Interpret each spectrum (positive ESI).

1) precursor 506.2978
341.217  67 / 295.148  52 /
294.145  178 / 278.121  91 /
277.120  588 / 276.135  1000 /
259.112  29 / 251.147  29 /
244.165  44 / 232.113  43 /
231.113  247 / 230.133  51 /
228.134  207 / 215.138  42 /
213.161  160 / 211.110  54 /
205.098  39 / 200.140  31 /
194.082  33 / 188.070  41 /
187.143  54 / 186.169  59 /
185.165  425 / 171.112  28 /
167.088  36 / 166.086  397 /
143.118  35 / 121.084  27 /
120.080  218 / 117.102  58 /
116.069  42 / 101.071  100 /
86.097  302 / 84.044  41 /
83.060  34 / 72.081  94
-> Ion C25H40N5O6+, likely [M+H]+ of C25H39N5O6; structure open. Likely class: Polypeptides. Confidence 0.97. Retention time: 3.4 min.
Assigned peaks: m/z 72.081 C4H10N+; m/z 84.044 C4H6NO+; m/z 86.097 C5H12N+; m/z 101.071 C4H9N2O+; m/z 117.102 C5H13N2O+; m/z 120.080 C8H10N+; m/z 166.086 C9H12NO2+; m/z 185.165 C10H21N2O+; m/z 187.143 C9H19N2O2+; m/z 188.070 C11H10NO2+; m/z 213.161 C11H21N2O2+; m/z 228.134 C10H18N3O3+; m/z 231.113 C13H15N2O2+; m/z 232.113 C17H14N+; m/z 244.165 C11H22N3O3+; m/z 276.135 C14H18N3O3+; m/z 294.145 C14H20N3O4+
Chance of each structure for C25H39N5O6 [M+H]+: CCC(C)C(N)C(=O)NC(C(=O)NC(CCC(N)=O)C(=O)NC(Cc1ccccc1)C(=O)O)C(C)C (in silico) (0.20); not listed (0.80)

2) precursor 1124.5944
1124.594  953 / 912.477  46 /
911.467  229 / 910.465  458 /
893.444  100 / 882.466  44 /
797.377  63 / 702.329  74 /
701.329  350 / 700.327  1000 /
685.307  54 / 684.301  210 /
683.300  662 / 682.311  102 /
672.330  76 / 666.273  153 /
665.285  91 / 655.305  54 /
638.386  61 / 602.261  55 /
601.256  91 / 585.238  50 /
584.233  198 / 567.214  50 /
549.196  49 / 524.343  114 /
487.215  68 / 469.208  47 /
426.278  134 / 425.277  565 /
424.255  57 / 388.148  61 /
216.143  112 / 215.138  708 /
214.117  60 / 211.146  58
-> No annotation. Retention time: 3.8 min.

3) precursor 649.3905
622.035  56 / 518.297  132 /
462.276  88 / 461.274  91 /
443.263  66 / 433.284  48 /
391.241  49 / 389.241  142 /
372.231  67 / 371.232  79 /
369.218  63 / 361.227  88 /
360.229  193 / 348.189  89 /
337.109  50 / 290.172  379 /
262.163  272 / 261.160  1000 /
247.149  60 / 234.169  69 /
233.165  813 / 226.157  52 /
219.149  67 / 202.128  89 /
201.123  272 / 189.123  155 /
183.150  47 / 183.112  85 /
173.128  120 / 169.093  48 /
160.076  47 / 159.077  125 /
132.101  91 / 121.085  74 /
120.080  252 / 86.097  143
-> Ion C32H53N6O8+, likely [M+H]+ of C32H52N6O8; structure open. Likely class: Polypeptides. Confidence 0.97. Retention time: 3.9 min.
Assigned peaks: m/z 86.097 C5H12N+; m/z 120.080 C8H10N+; m/z 132.101 C6H14NO2+; m/z 159.077 C6H11N2O3+; m/z 160.076 C10H10NO+; m/z 183.112 C9H15N2O2+; m/z 183.150 C10H19N2O+; m/z 189.123 C8H17N2O3+; m/z 201.123 C9H17N2O3+; m/z 219.149 C13H19N2O+; m/z 233.165 C14H21N2O+; m/z 247.149 C19H19+; m/z 261.160 C15H21N2O2+; m/z 337.109 C21H13N4O+; m/z 348.189 C13H26N5O6+; m/z 360.229 C20H30N3O3+; m/z 369.218 C22H29N2O3+; m/z 371.232 C22H31N2O3+; m/z 443.263 C23H39O8+; m/z 518.297 C26H40N5O6+

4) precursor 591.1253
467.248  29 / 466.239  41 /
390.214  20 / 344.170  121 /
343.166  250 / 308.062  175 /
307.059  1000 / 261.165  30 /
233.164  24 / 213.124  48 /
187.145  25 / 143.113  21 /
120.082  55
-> Composition C32H24NaO10+; not identified further. Confidence 0.98. Retention time: 4.2 min.
Assigned peaks: m/z 307.059 C16H12NaO5+

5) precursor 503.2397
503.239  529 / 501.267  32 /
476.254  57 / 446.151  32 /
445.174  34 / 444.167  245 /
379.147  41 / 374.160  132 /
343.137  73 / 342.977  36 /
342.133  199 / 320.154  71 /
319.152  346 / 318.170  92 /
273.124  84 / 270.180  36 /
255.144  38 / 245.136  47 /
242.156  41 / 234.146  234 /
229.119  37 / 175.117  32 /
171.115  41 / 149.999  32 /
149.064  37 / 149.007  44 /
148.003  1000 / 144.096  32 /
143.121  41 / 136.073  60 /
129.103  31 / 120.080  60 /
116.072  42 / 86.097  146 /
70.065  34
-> Ion C21H40N2NaO8S+, likely [M+Na]+ of C21H40N2O8S; structure open. Likely class: Fatty Acyls. Confidence 0.92. Retention time: 3.8 min.
Assigned peaks: m/z 86.097 C5H12N+; m/z 136.073 C6H11NNaO+; m/z 234.146 C12H21NNaO2+; m/z 242.156 C11H25NNaOS+; m/z 374.160 C15H29NNaO6S+; m/z 444.167 C18H31NNaO8S+ (C3H9N lost); m/z 503.239 precursor
Chance of each structure for C21H40N2O8S [M+Na]+: C[N+](C)(C)CC(CC(=O)[O-])OC(=O)CCCCCCCCCCC(=O)NCCS(=O)(=O)O (in silico) (0.22); not listed (0.78)

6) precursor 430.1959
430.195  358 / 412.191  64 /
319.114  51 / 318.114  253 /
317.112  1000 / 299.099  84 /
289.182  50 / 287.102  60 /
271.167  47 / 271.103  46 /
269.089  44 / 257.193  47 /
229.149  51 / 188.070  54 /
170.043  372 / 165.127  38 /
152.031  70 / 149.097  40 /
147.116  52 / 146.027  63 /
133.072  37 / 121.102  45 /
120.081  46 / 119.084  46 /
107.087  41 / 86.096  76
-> Ion C20H29N3NaO6+, likely [M+Na]+ of C20H29N3O6; structure open. Likely class: Polypeptides. Confidence 0.95. Retention time: 4.0 min.
Assigned peaks: m/z 86.096 C5H12N+; m/z 120.081 C8H10N+; m/z 121.102 C9H13+; m/z 152.031 C5H7NNaO3+; m/z 170.043 C5H9NNaO4+; m/z 188.070 C11H10NO2+; m/z 271.167 C16H24NaO2+; m/z 287.102 C15H15N2O4+; m/z 317.112 C14H18N2NaO5+; m/z 430.195 precursor

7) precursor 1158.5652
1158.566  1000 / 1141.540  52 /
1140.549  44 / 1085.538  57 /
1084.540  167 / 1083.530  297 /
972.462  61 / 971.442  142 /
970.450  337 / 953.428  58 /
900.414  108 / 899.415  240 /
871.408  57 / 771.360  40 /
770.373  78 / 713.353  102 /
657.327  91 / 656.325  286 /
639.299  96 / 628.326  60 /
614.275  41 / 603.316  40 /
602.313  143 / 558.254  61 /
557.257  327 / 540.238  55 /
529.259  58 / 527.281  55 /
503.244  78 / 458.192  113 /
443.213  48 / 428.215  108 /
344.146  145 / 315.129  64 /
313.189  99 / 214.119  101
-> Not annotated. Retention time: 3.4 min.

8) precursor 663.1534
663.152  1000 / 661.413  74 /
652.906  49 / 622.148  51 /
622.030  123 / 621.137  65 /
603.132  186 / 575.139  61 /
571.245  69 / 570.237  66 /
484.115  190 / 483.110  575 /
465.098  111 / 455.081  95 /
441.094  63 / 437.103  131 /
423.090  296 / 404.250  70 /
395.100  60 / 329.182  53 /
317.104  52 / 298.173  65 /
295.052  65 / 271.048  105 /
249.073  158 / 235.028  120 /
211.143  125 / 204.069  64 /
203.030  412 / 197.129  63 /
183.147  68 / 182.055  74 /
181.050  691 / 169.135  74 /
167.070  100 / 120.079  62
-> Ion C28H32NaO17+, likely [M+Na]+ of C28H32O17; structure open. Confidence 0.93. Retention time: 3.8 min.
Assigned peaks: m/z 167.070 C9H11O3+; m/z 181.050 C9H9O4+; m/z 249.073 C11H14NaO5+; m/z 423.090 C17H20NaO11+; m/z 455.081 C19H19O13+; m/z 483.110 C19H24NaO13+; m/z 575.139 C27H27O14+ (CH5NaO3 lost); m/z 603.132 C26H28NaO15+ (C2H4O2 lost); m/z 663.152 precursor

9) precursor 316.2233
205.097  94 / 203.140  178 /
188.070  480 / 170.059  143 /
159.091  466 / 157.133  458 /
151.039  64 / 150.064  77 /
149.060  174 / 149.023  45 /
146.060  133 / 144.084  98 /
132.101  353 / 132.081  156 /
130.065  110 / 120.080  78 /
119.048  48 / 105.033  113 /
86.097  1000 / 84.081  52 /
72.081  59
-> Ion C15H30N3O4+, likely [M+H]+ of C15H29N3O4; structure open. Confidence 0.95. Retention time: 3.3 min.
Assigned peaks: m/z 72.081 C4H10N+; m/z 84.081 C5H10N+; m/z 86.097 C5H12N+; m/z 105.033 C7H5O+; m/z 119.048 C8H7O+; m/z 120.080 C8H10N+; m/z 130.065 C9H8N+; m/z 132.081 C9H10N+; m/z 132.101 C6H14NO2+; m/z 146.060 C9H8NO+; m/z 149.023 C8H5O3+; m/z 149.060 C9H9O2+; m/z 151.039 C8H7O3+; m/z 157.133 C8H17N2O+; m/z 159.091 C10H11N2+; m/z 170.059 C11H8NO+
Chance of each structure for C15H29N3O4 [M+H]+: Leu-Ala-Leu, CC(C)CC(N)C(=O)NC(C)C(=O)NC(CC(C)C)C(=O)O (0.13); Leu-Ala-Ile, CCC(C)C(NC(=O)C(C)NC(=O)C(N)CC(C)C)C(=O)O (0.04); Ile-Ala-Leu, CCC(C)C(N)C(=O)NC(C)C(=O)NC(CC(C)C)C(=O)O (0.04); Ile-Ala-Ile, CCC(C)C(N)C(=O)NC(C)C(=O)NC(C(=O)O)C(C)CC (0.03); not listed (0.76)

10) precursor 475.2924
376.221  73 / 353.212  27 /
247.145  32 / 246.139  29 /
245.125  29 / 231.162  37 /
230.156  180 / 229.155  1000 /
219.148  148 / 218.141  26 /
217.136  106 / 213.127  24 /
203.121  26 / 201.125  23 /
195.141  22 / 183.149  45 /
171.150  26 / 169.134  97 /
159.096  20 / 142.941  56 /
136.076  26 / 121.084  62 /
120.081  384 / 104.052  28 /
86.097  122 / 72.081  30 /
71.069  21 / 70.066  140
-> Ion C25H39N4O5+, likely [M+H]+ of C25H38N4O5; structure open. Confidence 0.96. Retention time: 3.8 min.
Assigned peaks: m/z 86.097 C5H12N+; m/z 120.081 C8H10N+; m/z 169.134 C9H17N2O+; m/z 183.149 C10H19N2O+; m/z 229.155 C11H21N2O3+
Chance of each structure for C25H38N4O5 [M+H]+: CCC(C)C(NC(=O)C1CCCN1C(=O)C(Cc1ccccc1)NC(=O)C(N)C(C)C)C(=O)O (in silico) (0.12); CC(C)CC(NC(=O)C1CCCN1C(=O)C(Cc1ccccc1)NC(=O)C(N)C(C)C)C(=O)O (in silico) (0.05); not listed (0.83)

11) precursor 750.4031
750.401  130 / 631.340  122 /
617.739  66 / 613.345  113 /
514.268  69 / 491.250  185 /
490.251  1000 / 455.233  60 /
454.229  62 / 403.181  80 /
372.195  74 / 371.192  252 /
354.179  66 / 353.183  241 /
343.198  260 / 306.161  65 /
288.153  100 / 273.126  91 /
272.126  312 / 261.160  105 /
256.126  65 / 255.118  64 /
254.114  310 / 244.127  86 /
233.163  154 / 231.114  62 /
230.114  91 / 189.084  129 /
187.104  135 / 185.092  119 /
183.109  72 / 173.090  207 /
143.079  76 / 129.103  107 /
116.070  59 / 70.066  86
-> Unknown. Retention time: 3.4 min.

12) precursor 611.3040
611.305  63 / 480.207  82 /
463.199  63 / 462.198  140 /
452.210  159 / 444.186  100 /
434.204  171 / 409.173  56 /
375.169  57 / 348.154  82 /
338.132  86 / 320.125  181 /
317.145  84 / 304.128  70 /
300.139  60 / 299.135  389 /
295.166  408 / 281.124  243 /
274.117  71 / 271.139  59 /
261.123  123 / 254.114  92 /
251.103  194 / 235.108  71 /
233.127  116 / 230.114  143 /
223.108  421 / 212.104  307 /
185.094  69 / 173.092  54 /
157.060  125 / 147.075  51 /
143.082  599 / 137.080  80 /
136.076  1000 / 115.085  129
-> Ion C27H43N6O10+, likely [M+H]+ of C27H42N6O10; structure open. Likely class: Polypeptides. Confidence 0.95. Retention time: 3.1 min.
Assigned peaks: m/z 136.076 C8H10NO+; m/z 143.082 C6H11N2O2+; m/z 157.060 C6H9N2O3+; m/z 173.092 C7H13N2O3+; m/z 212.104 C11H16O4+•; m/z 223.108 C11H15N2O3+; m/z 230.114 C9H16N3O4+; m/z 235.108 C12H15N2O3+; m/z 251.103 C12H15N2O4+; m/z 254.114 C11H16N3O4+; m/z 261.123 C14H17N2O3+; m/z 271.139 C10H23O8+; m/z 281.124 C12H17N4O4+; m/z 299.135 C12H19N4O5+; m/z 320.125 C17H20O6+•; m/z 409.173 C18H25N4O7+; m/z 434.204 C20H28N5O6+; m/z 444.186 C20H30NO10+; m/z 452.210 C17H32N4O10+•; m/z 462.198 C21H28N5O7+; m/z 611.305 precursor
Chance of each structure for C27H42N6O10 [M+H]+: CC(C)CC(NC(=O)C(Cc1ccc(O)cc1)NC(=O)C(CO)NC(=O)C(CO)NC(=O)C(C)NC(=O)C(C)N)C(=O)O (in silico) (0.10); CCC(C)C(NC(=O)C(Cc1ccc(O)cc1)NC(=O)C(CO)NC(=O)C(CO)NC(=O)C(C)NC(=O)C(C)N)C(=O)O (in silico) (0.05); not listed (0.85)

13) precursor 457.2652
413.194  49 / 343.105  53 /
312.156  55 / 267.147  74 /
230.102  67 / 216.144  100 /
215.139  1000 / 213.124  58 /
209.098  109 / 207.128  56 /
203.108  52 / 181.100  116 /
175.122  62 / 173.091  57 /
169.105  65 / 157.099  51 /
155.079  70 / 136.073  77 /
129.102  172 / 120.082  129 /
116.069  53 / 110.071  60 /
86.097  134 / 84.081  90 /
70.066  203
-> Ion C21H37N4O7+, likely [M+H]+ of C21H36N4O7; structure open. Likely class: Polypeptides. Confidence 0.94. Retention time: 2.9 min.
Assigned peaks: m/z 70.066 C4H8N+; m/z 84.081 C5H10N+; m/z 86.097 C5H12N+; m/z 110.071 C5H8N3+; m/z 120.082 C8H10N+; m/z 129.102 C6H13N2O+; m/z 181.100 C14H13+; m/z 203.108 C13H15O2+; m/z 213.124 C10H17N2O3+; m/z 215.139 C10H19N2O3+; m/z 230.102 C10H16NO5+; m/z 312.156 C14H22N3O5+

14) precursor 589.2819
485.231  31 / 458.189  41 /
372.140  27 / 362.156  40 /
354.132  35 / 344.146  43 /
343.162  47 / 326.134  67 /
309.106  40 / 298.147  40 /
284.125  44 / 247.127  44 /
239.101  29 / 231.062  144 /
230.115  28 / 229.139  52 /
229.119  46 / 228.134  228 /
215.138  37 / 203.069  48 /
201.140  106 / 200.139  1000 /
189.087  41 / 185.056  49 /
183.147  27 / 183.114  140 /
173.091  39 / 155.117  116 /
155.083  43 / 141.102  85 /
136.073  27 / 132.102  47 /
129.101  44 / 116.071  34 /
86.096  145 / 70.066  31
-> Ion C24H41N6O11+, likely [M+H]+ of C24H40N6O11; structure open. Likely class: Carboxylic acids and derivatives. Confidence 0.98. Retention time: 3.2 min.
Assigned peaks: m/z 86.096 C5H12N+; m/z 129.101 C6H13N2O+; m/z 132.102 C6H14NO2+; m/z 141.102 C7H13N2O+; m/z 183.114 C9H15N2O2+; m/z 185.056 C7H9N2O4+; m/z 189.087 C7H13N2O4+; m/z 200.139 C9H18N3O2+; m/z 228.134 C10H18N3O3+; m/z 326.134 C14H20N3O6+; m/z 343.162 C14H23N4O6+; m/z 344.146 C14H22N3O7+
Chance of each structure for C24H40N6O11 [M+H]+: CCC(C)C(NC(=O)C(N)CC(N)=O)C(=O)NC(CC(=O)O)C(=O)NC(CC(=O)O)C(=O)NC(CC(C)C)C(=O)O (in silico) (0.06); CC(C)CC(NC(=O)C(CC(=O)O)NC(=O)C(CC(=O)O)NC(=O)C(CC(C)C)NC(=O)C(N)CC(N)=O)C(=O)O (in silico) (0.04); not listed (0.90)

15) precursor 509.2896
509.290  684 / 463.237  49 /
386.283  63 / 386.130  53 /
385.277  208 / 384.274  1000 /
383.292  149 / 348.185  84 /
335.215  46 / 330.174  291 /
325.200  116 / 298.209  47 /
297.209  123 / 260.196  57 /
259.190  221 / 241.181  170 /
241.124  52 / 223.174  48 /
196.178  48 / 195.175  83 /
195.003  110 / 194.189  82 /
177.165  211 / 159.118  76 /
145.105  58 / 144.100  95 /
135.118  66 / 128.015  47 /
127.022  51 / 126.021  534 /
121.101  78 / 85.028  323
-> Ion C23H45N2O8S+, likely [M+H]+ of C23H44N2O8S; structure open. Likely class: Fatty Acyls. Confidence 0.94. Retention time: 4.3 min.
Assigned peaks: m/z 85.028 C4H5O2+; m/z 121.101 C9H13+; m/z 135.118 C10H15+; m/z 145.105 C8H17S+; m/z 177.165 C13H21+; m/z 195.175 C13H23O+; m/z 259.190 C14H27O4+; m/z 297.209 C20H27NO+•; m/z 325.200 C18H29O5+; m/z 330.174 C16H28NO4S+; m/z 384.274 C21H38NO5+; m/z 463.237 C22H39O8S+ (CH6N2 lost); m/z 509.290 precursor
Chance of each structure for C23H44N2O8S [M+H]+: C[N+](C)(C)CC(CC(=O)[O-])OC(=O)CCCCCCCCCCCCC(=O)NCCS(=O)(=O)O (in silico) (0.22); not listed (0.78)

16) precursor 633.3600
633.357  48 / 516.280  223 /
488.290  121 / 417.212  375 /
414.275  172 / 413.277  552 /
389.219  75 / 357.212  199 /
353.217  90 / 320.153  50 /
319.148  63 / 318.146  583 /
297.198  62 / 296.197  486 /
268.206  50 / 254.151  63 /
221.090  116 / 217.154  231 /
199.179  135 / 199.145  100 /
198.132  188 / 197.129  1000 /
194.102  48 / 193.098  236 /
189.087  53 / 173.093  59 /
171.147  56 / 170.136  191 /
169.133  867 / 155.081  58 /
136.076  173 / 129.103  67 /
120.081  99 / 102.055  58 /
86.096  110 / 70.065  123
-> Ion C31H49N6O8+, likely [M+H]+ of C31H48N6O8; structure open. Likely class: Polypeptides. Confidence 0.93. Retention time: 3.5 min.
Assigned peaks: m/z 70.065 C4H8N+; m/z 86.096 C5H12N+; m/z 102.055 C4H8NO2+; m/z 120.081 C8H10N+; m/z 129.103 C6H13N2O+; m/z 136.076 C8H10NO+; m/z 155.081 C7H11N2O2+; m/z 169.133 C9H17N2O+; m/z 189.087 C7H13N2O4+; m/z 197.129 C10H17N2O2+; m/z 217.154 C10H21N2O3+; m/z 268.206 C19H26N+; m/z 296.197 C15H26N3O3+; m/z 318.146 C16H20N3O4+; m/z 353.217 C16H33O8+; m/z 389.219 C20H29N4O4+; m/z 414.275 C24H36N3O3+; m/z 417.212 C21H29N4O5+; m/z 633.357 precursor
Chance of each structure for C31H48N6O8 [M+H]+: CC(C)C(NC(=O)C(NC(=O)C(NC(=O)C1CCCN1C(=O)C(Cc1ccc(O)cc1)NC(=O)CN)C(C)C)C(C)C)C(=O)O (in silico) (0.20); not listed (0.80)

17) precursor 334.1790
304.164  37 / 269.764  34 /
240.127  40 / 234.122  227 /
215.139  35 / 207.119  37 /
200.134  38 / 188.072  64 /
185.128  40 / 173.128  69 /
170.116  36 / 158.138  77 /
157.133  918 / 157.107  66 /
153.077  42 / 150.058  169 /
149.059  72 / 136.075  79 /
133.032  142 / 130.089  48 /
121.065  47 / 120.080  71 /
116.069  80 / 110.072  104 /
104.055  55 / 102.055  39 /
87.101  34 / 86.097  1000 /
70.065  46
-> Ion C14H28N3O4S+, likely [M+H]+ of C14H27N3O4S; structure open. Confidence 0.94. Retention time: 2.7 min.
Assigned peaks: m/z 70.065 C4H8N+; m/z 86.097 C5H12N+; m/z 110.072 C5H8N3+; m/z 120.080 C8H10N+; m/z 121.065 C8H9O+; m/z 133.032 C5H9O2S+; m/z 136.075 C8H10NO+; m/z 149.059 C9H9O2+; m/z 150.058 C5H12NO2S+; m/z 157.133 C8H17N2O+; m/z 173.128 C8H17N2O2+
Chance of each structure for C14H27N3O4S [M+H]+: Ala-Ile-Met, CCC(C)C(NC(=O)C(C)N)C(=O)NC(CCSC)C(=O)O (0.30); Ala-Leu-Met, CSCCC(NC(=O)C(CC(C)C)NC(=O)C(C)N)C(=O)O (0.08); not listed (0.62)

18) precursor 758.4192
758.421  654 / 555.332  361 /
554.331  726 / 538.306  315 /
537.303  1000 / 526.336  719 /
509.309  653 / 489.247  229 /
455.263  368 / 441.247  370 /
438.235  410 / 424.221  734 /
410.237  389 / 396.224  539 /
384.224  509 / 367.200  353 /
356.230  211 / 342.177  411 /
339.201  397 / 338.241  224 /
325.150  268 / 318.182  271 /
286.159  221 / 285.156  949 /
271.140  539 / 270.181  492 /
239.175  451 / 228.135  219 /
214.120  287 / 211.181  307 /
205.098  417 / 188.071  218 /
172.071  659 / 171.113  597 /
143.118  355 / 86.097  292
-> Ion C36H56N9O9+, likely [M+H]+ of C36H55N9O9; structure open. Likely class: Polypeptides. Confidence 0.95. Retention time: 4.1 min.
Assigned peaks: m/z 86.097 C5H12N+; m/z 143.118 C7H15N2O+; m/z 171.113 C8H15N2O2+; m/z 172.071 C6H10N3O3+; m/z 188.071 C11H10NO2+; m/z 211.181 C12H23N2O+; m/z 228.135 C10H18N3O3+; m/z 239.175 C13H23N2O2+; m/z 270.181 C13H24N3O3+; m/z 271.140 C11H19N4O4+; m/z 285.156 C12H21N4O4+; m/z 318.182 C17H24N3O3+; m/z 338.241 C14H28N9O+; m/z 339.201 C15H31O8+; m/z 342.177 C14H24N5O5+; m/z 367.200 C18H23N8O+; m/z 424.221 C20H26N9O2+; m/z 441.247 C19H33N6O6+; m/z 455.263 C24H39O8+; m/z 489.247 C27H37O8+; m/z 509.309 C24H41N6O6+; m/z 537.303 C25H41N6O7+; m/z 554.331 C25H44N7O7+; m/z 758.421 precursor

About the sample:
Source: Acinonyx jubatus
MS platform: maXis
Material: feces
Treatment: beef-only diet
Method: C18 UHPLC, maXis Q-TOF, positive mode
Extract: 50% methanol
Data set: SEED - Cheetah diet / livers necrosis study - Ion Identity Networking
Keywords: cheetah, liver, diet, food, fecal
